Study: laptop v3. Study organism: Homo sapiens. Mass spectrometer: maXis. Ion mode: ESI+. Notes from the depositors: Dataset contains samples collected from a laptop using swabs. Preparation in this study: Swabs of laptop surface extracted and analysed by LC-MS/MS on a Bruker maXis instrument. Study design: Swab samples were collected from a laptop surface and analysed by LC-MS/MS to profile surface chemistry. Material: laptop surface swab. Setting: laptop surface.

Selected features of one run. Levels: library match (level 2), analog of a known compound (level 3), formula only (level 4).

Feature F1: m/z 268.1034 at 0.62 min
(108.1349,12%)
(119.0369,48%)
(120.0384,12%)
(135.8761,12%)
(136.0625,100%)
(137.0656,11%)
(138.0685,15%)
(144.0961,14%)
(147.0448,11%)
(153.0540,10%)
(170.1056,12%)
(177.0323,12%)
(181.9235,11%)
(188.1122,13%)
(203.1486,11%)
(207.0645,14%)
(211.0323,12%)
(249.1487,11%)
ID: The ion is C10H14N5O4+. Estimated probability 0.96.
Annotated peaks: 211.0323 C6H5N5O4+• | 207.0645 C9H9N3O3+• | 136.0625 C5H6N5+ | 119.0369 C7H5NO+•

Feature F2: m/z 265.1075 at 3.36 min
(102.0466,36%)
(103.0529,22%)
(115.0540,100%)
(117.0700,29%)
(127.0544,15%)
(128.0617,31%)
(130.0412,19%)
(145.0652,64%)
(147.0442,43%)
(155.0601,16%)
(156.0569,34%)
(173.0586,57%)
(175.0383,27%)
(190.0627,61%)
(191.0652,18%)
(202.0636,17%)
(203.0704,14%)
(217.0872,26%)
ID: The ion is C14H17O5+. Estimated probability 0.95.
Annotated peaks: 217.0872 C13H13O3+ loss of CH4O2 | 203.0704 C12H11O3+ loss of C2H6O2 | 202.0636 C12H10O3+• | 190.0627 C11H10O3+• | 175.0383 C10H7O3+ loss of C4H10O2 | 173.0586 C11H9O2+ loss of C3H8O3 | 156.0569 C11H8O+• | 147.0442 C9H7O2+ | 145.0652 C10H9O+ | 130.0412 C9H6O+• | 128.0617 C10H8+• | 127.0544 C10H7+ | 117.0700 C9H9+ | 115.0540 C9H7+ | 102.0466 C8H6+•

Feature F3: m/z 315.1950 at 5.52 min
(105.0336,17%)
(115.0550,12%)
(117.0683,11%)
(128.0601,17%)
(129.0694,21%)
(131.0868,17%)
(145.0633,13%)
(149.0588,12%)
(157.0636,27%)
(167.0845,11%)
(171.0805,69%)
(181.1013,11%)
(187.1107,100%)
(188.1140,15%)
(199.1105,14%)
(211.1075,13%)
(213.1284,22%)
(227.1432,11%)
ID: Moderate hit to 1,4a-dimethyl-9-oxo-7-propan-2-yl-3,4,10,10a-tetrahydro-2H-phenanthrene-1-carboxylic acid, CC(C)c1ccc2c(c1)C(=O)CC1C(C)(C(=O)O)CCCC21C; C20H26O3 as [M+H]+. The formula is firmer than the structure.
Annotated peaks: 227.1432 C16H19O+ loss of C4H8O2 | 213.1284 C15H17O+ | 199.1105 C14H15O+ | 187.1107 C13H15O+ | 181.1013 C14H13+ | 171.0805 C12H11O+ | 167.0845 C13H11+ | 129.0694 C10H9+ | 115.0550 C9H7+

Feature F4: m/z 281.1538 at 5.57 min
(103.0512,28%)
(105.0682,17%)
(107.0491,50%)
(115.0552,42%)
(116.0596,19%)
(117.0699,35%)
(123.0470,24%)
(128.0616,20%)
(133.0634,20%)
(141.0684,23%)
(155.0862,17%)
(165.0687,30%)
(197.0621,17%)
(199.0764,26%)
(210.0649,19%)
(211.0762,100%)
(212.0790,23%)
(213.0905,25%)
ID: The ion is C19H21O2+. Estimated probability 0.96.
Annotated peaks: 213.0905 C14H13O2+ loss of C5H8 | 211.0762 C14H11O2+ loss of C5H10 | 199.0764 C13H11O2+ loss of C6H10 | 155.0862 C12H11+ | 128.0616 C10H8+• | 117.0699 C9H9+ | 115.0552 C9H7+ | 107.0491 C7H7O+
Structure candidates, most likely first: Oc1ccc2cc1Oc1ccc(cc1)CCCC=CCC2 as [M+H]+, p=0.30 | Acerogenin B, Oc1ccc2cc1Oc1ccc(cc1)CCCCC(O)CC2 as [M+H-H2O]+, p=0.05 | other, p=0.65

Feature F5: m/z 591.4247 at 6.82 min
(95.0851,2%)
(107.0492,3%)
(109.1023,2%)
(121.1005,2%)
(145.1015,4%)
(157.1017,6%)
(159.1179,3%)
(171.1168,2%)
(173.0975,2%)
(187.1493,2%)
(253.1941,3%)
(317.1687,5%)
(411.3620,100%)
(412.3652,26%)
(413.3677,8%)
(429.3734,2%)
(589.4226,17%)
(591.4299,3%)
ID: Ion C35H59O7+, likely [M+H]+ of C35H58O7; structure open. Estimated probability 0.91.
Annotated peaks: 411.3620 C29H47O+ | 157.1017 C12H13+ | 145.1015 C11H13+
Structure candidates for C35H58O7 [M+H]+, most likely first: CCC(CCC(C)C1CCC2C3C(=O)C=C4CC(OC5OC(CO)C(O)C(O)C5O)CCC4(C)C3CCC12C)C(C)C, p=0.47 | other, p=0.53

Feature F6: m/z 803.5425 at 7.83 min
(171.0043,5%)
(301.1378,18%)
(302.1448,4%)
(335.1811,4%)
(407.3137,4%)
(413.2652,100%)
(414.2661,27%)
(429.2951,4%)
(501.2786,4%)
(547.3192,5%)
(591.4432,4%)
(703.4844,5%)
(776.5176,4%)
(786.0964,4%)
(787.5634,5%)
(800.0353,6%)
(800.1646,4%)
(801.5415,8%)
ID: The ion is C48H76NaO8+. Estimated probability 0.97.
Annotated peaks: 429.2951 C25H42NaO4+ | 413.2652 C24H38NaO4+
